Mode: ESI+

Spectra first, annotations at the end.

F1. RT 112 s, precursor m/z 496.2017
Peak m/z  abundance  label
125.066  6
153.054  8  C8H9O3+
154.062  17  C8H10O3+•
160.039  6  C9H6NO2+
167.071  9  C9H11O3+
185.081  100  C9H13O4+
186.083  6
194.057  9
209.080  12  C11H13O4+
220.079  8
222.082  7
223.076  6  C15H11O2+
227.094  21  C14H13NO2+•
241.141  15
251.126  15
263.094  7
268.076  9  C19H10NO+
281.101  13
309.136  7
313.126  6
317.129  10
347.130  8
F2. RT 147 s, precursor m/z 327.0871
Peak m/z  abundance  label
87.046  7
123.044  12  C7H7O2+
147.045  31  C9H7O2+
149.095  7
158.064  7
175.038  86  C10H7O3+
176.042  9
177.054  16  C10H9O3+
179.108  10
189.053  19
205.048  14
216.146  7
217.044  10
238.101  9
291.134  7
291.200  10
308.115  10
311.204  10
325.125  8
325.161  33
325.218  8
327.086  100  precursor
F3. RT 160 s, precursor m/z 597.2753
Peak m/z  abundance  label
89.062  8
147.117  8  C11H15+
165.129  8
175.113  12
193.125  19
199.111  8
207.138  8  C13H19O2+
211.132  20
217.123  25  C14H17O2+
235.134  60  C14H19O3+
236.136  12
253.144  88  C14H21O4+
254.147  9
271.154  27  C14H23O5+
272.157  8
289.165  100  C14H25O6+
290.168  19
337.159  8
577.344  20
578.334  8
594.368  8
595.378  6
F4. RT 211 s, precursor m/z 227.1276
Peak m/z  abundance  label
81.073  5
91.055  5  C7H7+
93.071  6
95.086  14  C7H11+
97.099  5
99.045  7  C5H7O2+
121.104  6
127.082  6
136.049  5
145.102  15  C11H13+ (CH6O4 lost)
163.111  34  C11H15O+ (CH2O2 + H2O lost)
170.111  6
177.078  6
181.119  9
182.126  6
191.113  9
206.064  6
208.141  11
209.117  44  C12H17O3+ (H2O lost)
210.114  5
218.066  6
227.128  100  precursor
F5. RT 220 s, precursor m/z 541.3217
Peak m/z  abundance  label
89.062  7
125.095  8
133.086  11  C6H13O3+
177.112  6  C8H17O4+
197.118  9  C11H17O3+
215.128  100  C11H19O4+
216.133  19
259.155  12  C13H23O5+
303.180  9  C15H27O6+
304.188  5
347.206  7  C17H31O7+
479.294  3
523.310  33  C25H47O11+ (H2O lost)
524.311  9
538.319  5
539.301  4
539.346  4
541.323  11  precursor
F6. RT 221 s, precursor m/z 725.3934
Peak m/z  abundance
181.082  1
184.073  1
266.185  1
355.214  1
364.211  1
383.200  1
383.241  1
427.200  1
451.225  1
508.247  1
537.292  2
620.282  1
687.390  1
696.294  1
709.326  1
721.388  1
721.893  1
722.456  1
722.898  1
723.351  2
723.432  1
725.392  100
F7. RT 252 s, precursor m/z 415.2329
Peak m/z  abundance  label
83.086  3  C6H11+
97.102  5  C7H13+
107.085  2  C8H11+
108.089  1
125.097  13  C8H13O+
135.082  1
137.089  1
143.108  1
153.096  2
161.099  1
171.103  9  C9H15O3+
172.107  1
189.111  7  C9H17O4+
209.117  1  C12H17O3+
227.128  15  C12H19O4+
228.130  2
397.222  5  C21H33O7+ (H2O lost)
398.229  1
399.236  1
413.194  1
413.215  1
415.234  100  precursor
F8. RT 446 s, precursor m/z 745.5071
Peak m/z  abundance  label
309.279  1  C20H37O2+
310.281  1
463.251  1  C20H40NaO10+
745.507  100  precursor
F9. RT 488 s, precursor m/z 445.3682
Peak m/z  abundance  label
107.085  10  C8H11+
145.099  11
147.115  9
149.128  6
159.112  9
161.128  8
171.115  6
193.119  6
233.233  8
235.247  8
259.169  8  C17H23O2+
261.185  7  C17H25O2+
303.306  7
329.248  9  C22H33O2+
371.277  7
381.354  37
382.360  9
409.346  26  C29H45O+ (2 H2O lost)
410.348  9
427.358  100  C29H47O2+ (H2O lost)
428.357  12
443.339  15

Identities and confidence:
F1 (496.2017): Composition C20H34NO13+; not identified further.
F2 (327.0871): Composition C18H15O6+; not identified further.
F3 (597.2753): Ion C26H45O15+, likely [M+H]+ of C26H44O15; structure open. Estimated probability 0.91.
F4 (227.1276): Composition C12H19O4+; not identified further. Possibly formed in the source.
F5 (541.3217): Ion C25H49O12+, likely [M+H]+ of C25H48O12; structure open.
Structure candidates for C25H48O12 [M+H]+, most likely first: O=C(O)CCCCCCCC(=O)OCCOCCOCCOCCOCCOCCOCCOCCO (in silico) 0.19; none of these 0.81
F6 (725.3934): No confident match or formula.
F7 (415.2329): Composition C21H35O8+; not identified further. Estimated probability 0.96.
F8 (745.5071): Composition C38H74NaO12+; not identified further.
Structure candidates for C38H74O12 [M+Na]+, most likely first: CCCCCCCCC=CCCCCCCCC(=O)OCCOCCOCCOCCOCCOCCOCCOCCOCCOCCO (in silico) 0.15; none of these 0.85
F9 (445.3682): Composition C29H49O3+; not identified further.
